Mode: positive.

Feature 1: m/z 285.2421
strong (>30%): 57.070 [C4H9+] 285.242 [C17H33O3+ (precursor)]
medium (5-30%): 57.034 [C3H5O+] 69.070 [C5H9+] 71.086 [C5H11+] 85.101 [C6H13+] 95.086 [C7H11+]
weak (<5%): 55.055 [C4H7+] 67.054 [C5H7+] 81.070 [C6H9+] 83.085 [C6H11+] 211.206 [C14H27O+] 229.218
Call: The ion is C17H33O3+. Likely class: Glycerolipids. (p = 1.00). Retention time: 853 s.

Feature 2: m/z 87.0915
strong (>30%): 70.065 [C4H8N+] 87.092 [C4H11N2+ (precursor)]
medium (5-30%): 56.965 59.929 71.049 79.939 80.922
Call: Ion C4H11N2+, likely [M+H]+ of C4H10N2; structure open. (p = 0.95). Retention time: 863 s.
Candidates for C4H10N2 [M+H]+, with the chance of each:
0.10 2-methylcyclopropane-1,1-diamine, CC1CC1(N)N
0.07 3-iminobutan-2-amine, CC(=N)C(C)N
0.06 but-3-ene-2,2-diamine, C=CC(C)(N)N
0.77 none of these

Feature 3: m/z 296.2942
strong (>30%): 86.096 [C5H12N+] 296.295 [C19H38NO+ (precursor)]
medium (5-30%): 55.054 [C4H7+] 57.070 [C4H9+]
weak (<5%): 53.003 [C3HO+] 67.054 [C5H7+] 69.070 [C5H9+] 81.070 [C6H9+] 111.125 227.241
Call: Ion C19H38NO+, likely [M+H]+ of C19H37NO; structure open. (p = 0.75). Retention time: 867 s.
Candidates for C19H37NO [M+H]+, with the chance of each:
0.11 1-piperidin-1-yltetradecan-1-one, CCCCCCCCCCCCCC(=O)N1CCCCC1
0.89 none of these

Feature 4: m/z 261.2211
strong (>30%): 67.054 [C5H7+] 81.070 [C6H9+] 91.054 [C7H7+] 243.210 [C18H27+] 261.221 [C18H29O+ (precursor)]
medium (5-30%): 51.023 [C4H3+] 55.055 [C4H7+] 65.039 [C5H5+] 69.070 [C5H9+] 79.054 [C6H7+] 93.070 [C7H9+] 95.049 [C6H7O+] 95.086 [C7H11+] 107.085 [C8H11+] 109.101 [C8H13+] 115.054 [C9H7+] 119.085 [C9H11+] 121.101 [C9H13+] 131.085 [C10H11+] 133.101 [C10H13+] 135.117 [C10H15+] 145.101 [C11H13+] 147.117 [C11H15+] 149.133 [C11H17+] 159.116 [C12H15+] 161.133 [C12H17+] 163.148 [C12H19+]
weak (<5%): 117.070 [C9H9+]
Call: The ion is C18H29O+. (p = 1.00). Retention time: 874 s.

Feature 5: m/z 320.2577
strong (>30%): 320.258 [C20H34NO2+ (precursor)]
medium (5-30%): 53.039 [C4H5+] 55.055 [C4H7+] 65.039 [C5H5+] 67.054 [C5H7+] 69.070 [C5H9+] 79.054 [C6H7+] 81.070 [C6H9+] 82.065 [C5H8N+] 91.054 [C7H7+] 93.070 [C7H9+] 95.049 [C6H7O+] 95.086 [C7H11+] 109.101 [C8H13+] 279.231 [C18H31O2+]
weak (<5%): 51.023 [C4H3+] 67.042 87.871 94.065 [C6H8N+] 105.070 [C8H9+] 107.086 [C8H11+] 121.101 [C9H13+] 123.117 [C9H15+] 133.102 [C10H13+] 136.112 [C9H14N+] 147.119 151.111 [C10H15O+] 302.248 [C20H32NO+]
Call: The ion is C20H34NO2+. (p = 0.99). Retention time: 875 s.

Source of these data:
Organism: Homo sapiens
Mass spectrometer: Q Exactive
Clinical group: first episode psychosis
Material: plasma
Project: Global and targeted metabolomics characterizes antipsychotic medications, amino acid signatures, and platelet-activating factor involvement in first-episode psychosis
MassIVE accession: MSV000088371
